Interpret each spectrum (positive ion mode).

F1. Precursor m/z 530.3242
• 57.0702  0.15 <C4H9+>
• 62.0603  0.83 <C2H8NO+>
• 67.0545  0.33 <C5H7+>
• 69.0701  0.20 <C5H9+>
• 71.0856  0.17 <C5H11+>
• 79.0542  0.23 <C6H7+>
• 81.0700  0.43 <C6H9+>
• 83.0856  0.18 <C6H11+>
• 85.1012  0.15 <C6H13+>
• 89.0597  0.67
• 90.0631  0.14
• 91.0543  0.24 <C7H7+>
• 93.0701  0.38 <C7H9+>
• 95.0856  0.38 <C7H11+>
• 98.9842  0.21 <H4O4P+>
• 105.0699  0.19 <C8H9+>
• 107.0857  0.22 <C8H11+>
• 109.1013  0.17 <C8H13+>
• 119.0855  0.28 <C9H11+>
• 121.1014  0.21 <C9H13+>
• 131.0854  0.20 <C10H11+>
• 133.0858  0.35
• 133.1010  0.17 <C10H13+>
• 135.1169  0.14 <C10H15+>
• 145.1009  0.14 <C11H13+>
• 173.0211  0.14 <C3H10O6P+>
• 358.3101  0.29 <C24H40NO+ (C3H9O6P lost)>
• 389.3049  1.00 <C25H41O3+ (C2H8NO4P lost)>
Assignment: [M+H]+ of LPE 22:4, C27H48NO7P (rule-based lipid annotation). Double-bond position and branching are not determined. Elutes at 433 s.

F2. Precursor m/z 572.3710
• 60.0811  0.04 <C3H10N+>
• 86.0965  0.13 <C5H12N+>
• 104.1070  0.75 <C5H14NO+>
• 124.9999  0.03
• 184.0733  1.00 <C5H15NO4P+>
• 554.3604  0.02
Assignment: LPC 22:4, C30H54NO7P, [M+H]+; lysophosphatidylcholine by its class-specific fragments. Elutes at 437 s.

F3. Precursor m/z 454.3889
• 60.0810  0.12 <C3H10N+>
• 85.0285  1.00 <C4H5O2+>
• 97.1011  0.02
• 315.1909  0.02
• 454.3885  0.21 <C27H52NO4+ precursor>
Assignment: Composition C27H52NO4+; not identified further. Class: Fatty Acyls. Estimated probability 1.00. Elutes at 442 s.

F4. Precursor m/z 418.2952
• 67.0543  0.02 <C5H7+>
• 81.0698  0.03 <C6H9+>
• 119.0493  0.02 <C8H7O+>
• 123.0439  0.03 <C7H7O2+>
• 136.0758  1.00 <C8H10NO+>
• 165.0548  0.72 <C9H9O3+>
• 182.0813  0.85 <C9H12NO3+>
Assignment: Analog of Tyr-C15:0 (CCCCCCCCCCCCCCC(=O)NC(Cc1ccc(O)cc1)C(=O)O); mass difference +12.0000, +C. Ion C25H40NO4+, neutral C25H39NO4. Elutes at 450 s.

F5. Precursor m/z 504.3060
• 120.9661  0.16
• 145.9978  0.04 <C2H6NNaO3P+>
• 164.0083  0.03 <C2H8NNaO4P+>
• 176.9924  0.03 <C3H7NaO5P+>
• 195.0028  0.11 <C3H9NaO6P+>
• 341.3047  0.40 <C21H41O3+ (C2H7NNaO4P lost)>
• 342.3098  0.03
• 381.2983  0.05 <C21H42NaO4+ (C2H6NO3P lost)>
• 443.2524  0.20 <C21H41NaO6P+ (C2H7NO lost)>
• 461.2637  1.00 <C21H43NaO7P+ (C2H5N lost)>
• 462.2668  0.09
Assignment: Lipid LPE 18:0 (C23H48NO7P, [M+Na]+), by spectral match. Class: lysophosphatidylethanolamine. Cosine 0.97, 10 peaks. Elutes at 463 s.

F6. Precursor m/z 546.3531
• 71.0858  0.03
• 86.0965  0.22 <C5H12N+>
• 89.0599  0.05
• 104.1069  1.00 <C5H14NO+>
• 133.0860  0.05
• 146.9817  0.24 <C2H5NaO4P+>
• 257.1641  0.03
• 266.2871  0.03
• 270.9878  0.03
• 341.3049  0.18 <C21H41O3+>
• 445.1847  0.04
• 487.2793  0.82 <C23H45NaO7P+ (C3H9N lost)>
• 488.2795  0.03
Assignment: LPC 18:0, C26H54NO7P, [M+Na]+ (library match). Branching and the place of the chain on the backbone are not determined. (lysophosphatidylcholine). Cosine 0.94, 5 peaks. Elutes at 473 s.

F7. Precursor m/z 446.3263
• 81.0700  0.02
• 119.0493  0.02
• 123.0442  0.02
• 136.0757  1.00 <C8H10NO+>
• 165.0547  0.71 <C9H9O3+>
• 182.0812  0.84 <C9H12NO3+>
Assignment: Composition C27H44NO4+; not identified further. Class: Carboxylic acids and derivatives. Estimated probability 1.00. Elutes at 487 s.

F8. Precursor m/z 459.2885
• 57.0702  0.04 <C4H9+>
• 69.0700  0.05 <C5H9+>
• 71.0856  0.04 <C5H11+>
• 83.0855  0.04 <C6H11+>
• 87.0263  0.05 <C4H7S+>
• 95.0858  0.04
• 116.0525  0.16 <C5H10NS+>
• 127.0826  0.03
• 170.0447  0.08 <C7H8NO4+>
• 174.0230  0.06
• 202.0165  0.07 <C7H8NO4S+>
• 240.2683  0.26 <C16H34N+>
• 281.2289  0.07 <C18H33S+ (C5H10N2O5 lost)>
• 298.2562  1.00 <C18H36NS+ (C5H7NO5 lost)>
• 356.2789  0.16 <C20H38NO4+ (C3H5NOS lost)>
• 357.2835  0.04
• 418.6878  0.04
• 430.4485  0.04
• 442.2603  0.06
• 459.2876  0.14 <C23H43N2O5S+ precursor>
Assignment: Composition C23H43N2O5S+; not identified further. Estimated probability 0.99. Elutes at 488 s.

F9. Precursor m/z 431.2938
• 57.0702  0.04
• 60.0447  0.03
• 69.0699  0.03
• 83.0855  0.05 <C6H11+>
• 87.0261  0.03
• 88.0393  0.04 <C3H6NO2+>
• 97.1012  0.05 <C7H13+>
• 106.0500  0.07 <C3H8NO3+>
• 111.1169  0.03
• 116.0531  0.08 <C5H10NS+>
• 142.0500  0.06 <C6H8NO3+>
• 146.0270  0.04 <C5H8NO2S+>
• 174.0223  0.06 <C6H8NO3S+>
• 192.0324  0.12 <C6H10NO4S+>
• 240.2682  0.23 <C16H34N+ (C6H9NO4S lost)>
• 255.2136  0.04
• 281.2302  0.11 <C18H33S+ (C4H10N2O4 lost)>
• 298.2561  1.00 <C18H36NS+ (C4H7NO4 lost)>
• 299.2596  0.04
• 311.2940  0.05 <C20H39O2+ (C2H4N2O2S lost)>
• 328.2843  0.23 <C19H38NO3+ (C3H5NOS lost)>
• 414.2670  0.06 <C22H40NO4S+ (NH3 lost)>
• 431.2928  0.13 <C22H43N2O4S+ precursor>
Assignment: Level 4: C22H42N2O4S | [M+H]+. Elutes at 495 s.

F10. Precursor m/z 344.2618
• 55.0181  0.05 <C3H3O+>
• 55.0546  0.13 <C4H7+>
• 57.0702  0.04 <C4H9+>
• 67.0545  0.04 <C5H7+>
• 69.0699  0.28 <C5H9+>
• 71.0856  0.05 <C5H11+>
• 76.0215  0.19 <C2H6NS+>
• 81.0699  0.29 <C6H9+>
• 83.0856  0.30 <C6H11+>
• 87.0264  0.30 <C4H7S+>
• 88.0396  0.05 <C3H6NO2+>
• 88.0755  0.04
• 90.0372  0.04
• 95.0854  0.41 <C7H11+>
• 97.1012  0.29 <C7H13+>
• 101.0418  0.15 <C5H9S+>
• 106.0863  0.05 <C4H12NO2+>
• 109.1013  0.24 <C8H13+>
• 111.1170  0.05 <C8H15+>
• 116.0532  0.04 <C5H10NS+>
• 123.1171  0.06 <C9H15+>
• 240.2685  1.00 <C16H34N+ (C3H4O2S lost)>
• 255.2137  0.15 <C16H31S+ (C3H7NO2 lost)>
• 297.8916  0.04
• 298.2570  0.54 <C18H36NS+ (CH2O2 lost)>
• 327.2353  0.14 <C19H35O2S+ (NH3 lost)>
• 341.7100  0.04
• 344.2617  0.85 <C19H38NO2S+ precursor>
Assignment: Ion C19H38NO2S+, likely [M+H]+ of C19H37NO2S; structure open. Class: Carboxylic acids and derivatives. Estimated probability 0.95. Elutes at 511 s.
Structure candidates for C19H37NO2S [M+H]+, most likely first: CCCCCCCCCCCCCCCC1NC(C(=O)O)CS1 (in silico), p=0.21 | other, p=0.79

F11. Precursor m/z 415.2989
• 57.0705  0.04 <C4H9+>
• 67.0081  0.04
• 69.0699  0.04
• 79.0808  0.04
• 83.0854  0.08 <C6H11+>
• 87.0263  0.06 <C4H7S+>
• 97.1012  0.07 <C7H13+>
• 98.0601  0.08 <C5H8NO+>
• 107.0802  0.04
• 125.0956  0.04 <C8H13O+>
• 126.0547  0.04 <C6H8NO2+>
• 130.0321  0.18 <C5H8NOS+>
• 144.0655  0.07 <C6H10NO3+>
• 234.1551  0.05
• 240.2688  0.33 <C16H34N+ (C6H9NO3S lost)>
• 255.2143  0.07 <C16H31S+ (C6H12N2O3 lost)>
• 281.2296  0.05 <C18H33S+ (C4H10N2O3 lost)>
• 298.2561  1.00 <C18H36NS+ (C4H7NO3 lost)>
• 299.2584  0.08
• 312.2888  0.28 <C19H38NO2+ (C3H5NOS lost)>
• 356.9342  0.04
• 357.1187  0.04
• 415.2975  0.21 <C22H43N2O3S+ precursor>
Assignment: Ion C22H43N2O3S+, likely [M+H]+ of C22H42N2O3S; structure open. Class: Carboxylic acids and derivatives. Estimated probability 0.97. Elutes at 522 s.
Structure candidates for C22H42N2O3S [M+H]+, most likely first: CCCCCCCCCCCCCCCC1NC(C(=O)NC(C)C(=O)O)CS1 (in silico), p=0.17 | other, p=0.83

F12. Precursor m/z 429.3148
• 57.0702  0.02
• 69.0699  0.03
• 72.0809  0.25 <C4H10N+>
• 81.0698  0.02
• 83.0856  0.04
• 116.0531  0.04 <C5H10NS+>
• 118.0864  0.11 <C5H12NO2+>
• 126.0915  0.17 <C7H12NO+>
• 154.0863  0.02
• 158.0634  0.31 <C7H12NOS+>
• 172.0966  0.03
• 226.2529  0.28 <C15H32N+>
• 241.1979  0.05 <C15H29S+ (C8H16N2O3 lost)>
• 267.2140  0.13 <C17H31S+ (C6H14N2O3 lost)>
• 270.2238  0.03
• 284.2403  1.00 <C17H34NS+ (C6H11NO3 lost)>
• 285.2439  0.04
• 312.2354  0.03
• 326.3054  0.13 <C20H40NO2+ (C3H5NOS lost)>
• 383.3075  0.09
• 412.2881  0.07 <C23H42NO3S+ (NH3 lost)>
• 429.3143  0.32 <C23H45N2O3S+ precursor>
Assignment: Ion C23H45N2O3S+, likely [M+H]+ of C23H44N2O3S; structure open. Class: Carboxylic acids and derivatives. Estimated probability 0.87. Elutes at 532 s.
Structure candidates for C23H44N2O3S [M+H]+, most likely first: CCCCCCCCCCCCCCC1NC(C(=O)NC(C(=O)O)C(C)C)CS1 (in silico), p=0.16 | other, p=0.84

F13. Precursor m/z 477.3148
• 57.0703  0.04
• 71.0856  0.04
• 87.0263  0.04 <C4H7S+>
• 116.0529  0.11 <C5H10NS+>
• 120.0807  0.30 <C8H10N+>
• 166.0860  0.23 <C9H12NO2+>
• 174.0919  0.12 <C11H12NO+>
• 182.1138  0.02
• 206.0633  0.21 <C11H12NOS+>
• 226.2531  0.27 <C15H32N+>
• 241.1971  0.04
• 267.2140  0.08 <C17H31S+>
• 284.2405  1.00 <C17H34NS+ (C10H11NO3 lost)>
• 285.2431  0.08
• 298.2551  0.04
• 299.2591  0.05
• 300.2531  0.03
• 374.3033  0.18
• 477.3127  0.09 <C27H45N2O3S+ precursor>
Assignment: Ion C27H45N2O3S+, likely [M+H]+ of C27H44N2O3S; structure open. Class: Carboxylic acids and derivatives. Estimated probability 0.97. Elutes at 537 s.
Structure candidates for C27H44N2O3S [M+H]+, most likely first: CCCCCCCCCCCCCCC1NC(C(=O)NC(Cc2ccccc2)C(=O)O)CS1 (in silico), p=0.18 | other, p=0.82

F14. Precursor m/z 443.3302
• 57.0702  0.03
• 69.0700  0.03
• 72.0808  0.21 <C4H10N+>
• 83.0856  0.05 <C6H11+>
• 87.0265  0.03
• 97.1014  0.02
• 116.0530  0.07 <C5H10NS+>
• 118.0864  0.10 <C5H12NO2+>
• 126.0913  0.17 <C7H12NO+>
• 154.0856  0.02
• 158.0632  0.29 <C7H12NOS+>
• 172.0970  0.02
• 186.0582  0.03
• 204.0690  0.06 <C8H14NO3S+>
• 240.2684  0.28 <C16H34N+>
• 255.2134  0.08 <C16H31S+ (C8H16N2O3 lost)>
• 281.2303  0.09 <C18H33S+ (C6H14N2O3 lost)>
• 298.2561  1.00 <C18H36NS+ (C6H11NO3 lost)>
• 299.2585  0.09
• 340.3220  0.14 <C21H42NO2+ (C3H5NOS lost)>
• 397.3226  0.10
• 426.3052  0.07
• 443.3307  0.21 <C24H47N2O3S+ precursor>
Assignment: Ion C24H47N2O3S+, likely [M+H]+ of C24H46N2O3S; structure open. Class: Carboxylic acids and derivatives. Estimated probability 0.96. Elutes at 555 s.
Structure candidates for C24H46N2O3S [M+H]+, most likely first: CCCCCCCCCCCCCCCC1NC(C(=O)NC(C(=O)O)C(C)C)CS1 (in silico), p=0.17 | CCCCCCCCC=CCCCCCCNC(CS)C(=O)NC(C(=O)O)C(C)C (in silico), p=0.06 | other, p=0.77

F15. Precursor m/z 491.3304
• 57.0703  0.04
• 82.9823  0.04
• 83.0855  0.04 <C6H11+>
• 87.0266  0.04
• 116.0529  0.05 <C5H10NS+>
• 120.0809  0.31 <C8H10N+>
• 166.0865  0.14 <C9H12NO2+>
• 174.0915  0.08 <C11H12NO+>
• 206.0636  0.23 <C11H12NOS+>
• 240.2684  0.24 <C16H34N+>
• 255.2131  0.06
• 298.2561  1.00 <C18H36NS+ (C10H11NO3 lost)>
• 315.7233  0.04
• 388.3197  0.17
• 491.3320  0.04 <C28H47N2O3S+ precursor>
Assignment: Ion C28H47N2O3S+, likely [M+H]+ of C28H46N2O3S; structure open. Estimated probability 0.95. Elutes at 555 s.
Structure candidates for C28H46N2O3S [M+H]+, most likely first: CCCCCCCCCCCCCCCC1NC(C(=O)NC(Cc2ccccc2)C(=O)O)CS1 (in silico), p=0.19 | other, p=0.81

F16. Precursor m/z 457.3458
• 57.0703  0.03
• 69.0700  0.03
• 83.0854  0.04
• 86.0966  0.26 <C5H12N+>
• 87.0263  0.03
• 97.1012  0.04
• 116.0528  0.08 <C5H10NS+>
• 132.1017  0.12 <C6H14NO2+>
• 140.1070  0.18 <C8H14NO+>
• 168.1018  0.03
• 172.0791  0.21 <C8H14NOS+>
• 186.1128  0.02
• 218.0846  0.02
• 240.2682  0.26 <C16H34N+>
• 255.2133  0.04
• 281.2299  0.09 <C18H33S+ (C7H16N2O3 lost)>
• 298.2563  1.00 <C18H36NS+ (C7H13NO3 lost)>
• 299.2598  0.03
• 354.3358  0.26 <C22H44NO2+ (C3H5NOS lost)>
• 411.3407  0.04
• 440.3190  0.07 <C25H46NO3S+ (NH3 lost)>
• 457.3454  0.23 <C25H49N2O3S+ precursor>
Assignment: Ion C25H49N2O3S+, likely [M+H]+ of C25H48N2O3S; structure open. Class: Carboxylic acids and derivatives. Estimated probability 0.97. Elutes at 565 s.

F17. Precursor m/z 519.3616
• 51.0107  0.04
• 105.0812  0.04
• 120.0809  0.31 <C8H10N+>
• 166.0865  0.09 <C9H12NO2+>
• 174.0916  0.18 <C11H12NO+>
• 206.0633  0.25 <C11H12NOS+>
• 220.0497  0.05
• 252.0689  0.06 <C12H14NO3S+>
• 268.3006  0.20 <C18H38N+>
• 309.2634  0.06
• 326.2879  1.00 <C20H40NS+ (C10H11NO3 lost)>
• 370.3473  0.05 <C26H44N+ (C4H7NO3S lost)>
• 416.3518  0.19 <C27H46NO2+ (C3H5NOS lost)>
• 519.3621  0.05 <C30H51N2O3S+ precursor>
Assignment: Ion C30H51N2O3S+, likely [M+H]+ of C30H50N2O3S; structure open. Class: Carboxylic acids and derivatives. Estimated probability 0.96. Elutes at 604 s.
Structure candidates for C30H50N2O3S [M+H]+, most likely first: CCCCCCCCC=CCCCCCCCCNC(CS)C(=O)NC(Cc1ccccc1)C(=O)O (in silico), p=0.21 | other, p=0.79

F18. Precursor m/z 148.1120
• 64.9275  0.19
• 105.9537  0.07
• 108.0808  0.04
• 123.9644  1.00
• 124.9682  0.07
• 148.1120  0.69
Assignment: Unknown. Elutes at 712 s.

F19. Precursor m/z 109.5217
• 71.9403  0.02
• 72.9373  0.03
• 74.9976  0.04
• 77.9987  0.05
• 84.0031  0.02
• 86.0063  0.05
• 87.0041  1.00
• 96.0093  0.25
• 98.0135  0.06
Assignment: Unknown. Elutes at 730 s.

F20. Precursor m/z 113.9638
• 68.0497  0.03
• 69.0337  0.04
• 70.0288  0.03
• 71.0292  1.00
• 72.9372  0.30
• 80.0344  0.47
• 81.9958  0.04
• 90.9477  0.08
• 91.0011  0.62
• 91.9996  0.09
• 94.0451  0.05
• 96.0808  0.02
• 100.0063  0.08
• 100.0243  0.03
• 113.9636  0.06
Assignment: Not annotated. Elutes at 743 s.

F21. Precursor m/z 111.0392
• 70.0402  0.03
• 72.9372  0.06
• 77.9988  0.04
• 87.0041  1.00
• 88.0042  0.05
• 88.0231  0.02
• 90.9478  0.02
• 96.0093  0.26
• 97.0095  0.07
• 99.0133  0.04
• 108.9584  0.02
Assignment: Unknown. Elutes at 753 s.

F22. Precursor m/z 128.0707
• 53.0390  0.04 <C4H5+ (C2H5NO2 lost)>
• 55.0182  0.05 <C3H3O+ (C3H7NO lost)>
• 55.0547  0.06 <C4H7+ (C2H3NO2 lost)>
• 55.9348  0.63
• 57.0338  0.03
• 70.9578  0.06
• 71.0493  0.08 <C4H7O+ (C2H3NO lost)>
• 80.0495  0.02
• 81.0335  0.07 <C5H5O+ (CH5NO lost)>
• 82.0651  0.80 <C5H8N+ (CH2O2 lost)>
• 83.0490  0.02
• 83.0685  0.03
• 86.0600  0.03 <C4H8NO+ (C2H2O lost)>
• 88.9684  0.15
• 90.9476  0.03
• 99.0440  0.05 <C5H7O2+ (CH3N lost)>
• 100.0243  0.05
• 100.0756  0.10 <C5H10NO+ (CO lost)>
• 105.0033  0.03
• 109.0285  0.11
• 110.0315  0.03
• 110.0600  0.07 <C6H8NO+ (H2O lost)>
• 113.9637  0.03
• 128.0705  1.00 <C6H10NO2+ precursor>
Assignment: Composition C6H10NO2+; not identified further. Estimated probability 0.98. Elutes at 838 s.

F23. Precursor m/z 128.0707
• 53.0390  0.04 <C4H5+ (C2H5NO2 lost)>
• 55.0183  0.06 <C3H3O+ (C3H7NO lost)>
• 55.0546  0.08 <C4H7+ (C2H3NO2 lost)>
• 55.9348  0.44
• 57.0337  0.03
• 68.9822  0.03
• 70.9580  0.03
• 71.0493  0.09 <C4H7O+ (C2H3NO lost)>
• 80.0495  0.03
• 81.0336  0.12 <C5H5O+ (CH5NO lost)>
• 82.0652  0.91 <C5H8N+ (CH2O2 lost)>
• 83.0490  0.03
• 83.0684  0.03
• 83.0854  0.02
• 86.0600  0.03
• 86.9928  0.06
• 88.9685  0.11
• 99.0440  0.07 <C5H7O2+ (CH3N lost)>
• 100.0243  0.15
• 100.0757  0.10 <C5H10NO+ (CO lost)>
• 105.0032  0.13
• 109.0285  0.19
• 110.0319  0.03
• 110.0603  0.08 <C6H8NO+ (H2O lost)>
• 111.0439  0.03
• 111.9842  0.03
• 118.0351  0.04
• 128.0706  1.00 <C6H10NO2+ precursor>
Assignment: Composition C6H10NO2+; not identified further. Estimated probability 0.98. Elutes at 868 s.

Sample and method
Source given for the study: Mammalia
Mass spectrometer: Q Exactive
Preparation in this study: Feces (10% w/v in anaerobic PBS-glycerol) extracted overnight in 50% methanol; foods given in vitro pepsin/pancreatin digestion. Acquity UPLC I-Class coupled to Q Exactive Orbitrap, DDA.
Extract: 50% methanol
Method: LC-MS/MS, Q Exactive, DDA
Material: in vitro digested food
Study: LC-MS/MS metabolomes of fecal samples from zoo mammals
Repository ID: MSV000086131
